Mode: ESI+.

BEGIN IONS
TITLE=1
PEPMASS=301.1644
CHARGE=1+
95.0862 26 C7H11+
97.0654 100 C6H9O+
99.0445 34 C5H7O2+
101.0602 44 C5H9O2+
107.0860 14 C8H11+ loss of C7H14O6
109.0652 27 C7H9O+ loss of C8H16O5
109.1015 20 C8H13+ loss of C7H12O6
111.0808 26 C7H11O+ loss of C8H14O5
113.0602 31 C6H9O2+ loss of C9H16O4
115.0758 24 C6H11O2+ loss of C9H14O4
121.1016 14
123.0808 44
137.0962 20
169.0860 14 C9H13O3+ loss of C6H12O3
END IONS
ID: The ion is C15H25O6+. (p = 0.92). Observed at 7.1 min.

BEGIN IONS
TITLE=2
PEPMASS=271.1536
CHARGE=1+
95.0860 79 C7H11+ loss of C7H12O5
97.0652 57 C6H9O+ loss of C8H14O4
99.0445 57 C5H7O2+ loss of C9H16O3
101.0601 57 C5H9O2+ loss of C9H14O3
107.0862 43 C8H11+ loss of C6H12O5
109.1016 75 C8H13+ loss of C6H10O5
111.0808 74 C7H11O+ loss of C7H12O4
113.0601 100 C6H9O2+ loss of C8H14O3
121.1015 50
123.0808 98
137.0960 48
197.0784 61
251.0422 65
271.1508 50
END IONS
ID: Tentative composition C14H23O5+. (p = 0.82). Observed at 7.3 min.

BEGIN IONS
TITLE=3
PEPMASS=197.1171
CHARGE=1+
95.0860 63 C7H11+ loss of C4H6O3
97.0654 28 C6H9O+ loss of C5H8O2
109.1016 55 C8H13+ loss of C3H4O3
113.9641 36
114.9659 20
119.0856 21 C9H11+ loss of C2H6O3
121.1015 56
123.0807 100
128.0007 16
137.0962 91
139.0755 58 C8H11O2+ loss of C3H6O
139.1117 19 C9H15O+ loss of C2H2O2
179.1070 30 C11H15O2+ loss of H2O
197.1171 17 C11H17O3+ precursor
END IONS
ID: The ion is C11H17O3+. (p = 1.00). Observed at 7.4 min.

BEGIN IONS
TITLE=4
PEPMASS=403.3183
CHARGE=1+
95.0861 2 C7H11+
97.0653 8 C6H9O+
109.0653 2 C7H9O+
113.0604 2 C6H9O2+
123.0420 11
123.0805 5
137.0575 5
171.1381 2 C10H19O2+
181.0837 2 C8H14NaO3+
183.0630 3
197.0786 7
255.1204 8
329.1560 5
403.3190 100 C24H44NaO3+ precursor
END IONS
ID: The ion is C24H44NaO3+. Another ion of the same compound would help confirm this. (p = 0.92). Observed at 7.6 min.

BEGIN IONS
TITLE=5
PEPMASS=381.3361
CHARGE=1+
81.0705 21 C6H9+
83.0862 26 C6H11+
95.0860 44 C7H11+
97.1016 25 C7H13+
109.1016 100 C8H13+
111.0808 20 C7H11O+
121.1015 26
123.0808 20
123.1171 48
137.0961 26
137.1324 22 C10H17+
151.1482 35 C11H19+
209.0785 21
363.3258 85 C24H43O2+ loss of H2O
END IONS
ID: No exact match. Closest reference: FA 22:1 ([M+H]+ 339.3258), shifted by +42.0106 (+C2H2O). (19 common, 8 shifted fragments) That gives C24H44O3 ([M+H]+). The link is tentative. Observed at 7.6 min.

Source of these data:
Instrument: Q Exactive
Study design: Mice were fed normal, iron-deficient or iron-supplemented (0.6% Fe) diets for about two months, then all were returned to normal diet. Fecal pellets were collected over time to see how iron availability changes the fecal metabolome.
Sample: run type: blank; method: C18 reverse phase, ESI positive, Q Exactive, microflow
Project: 09182020 Mouse diet study microflow
MassIVE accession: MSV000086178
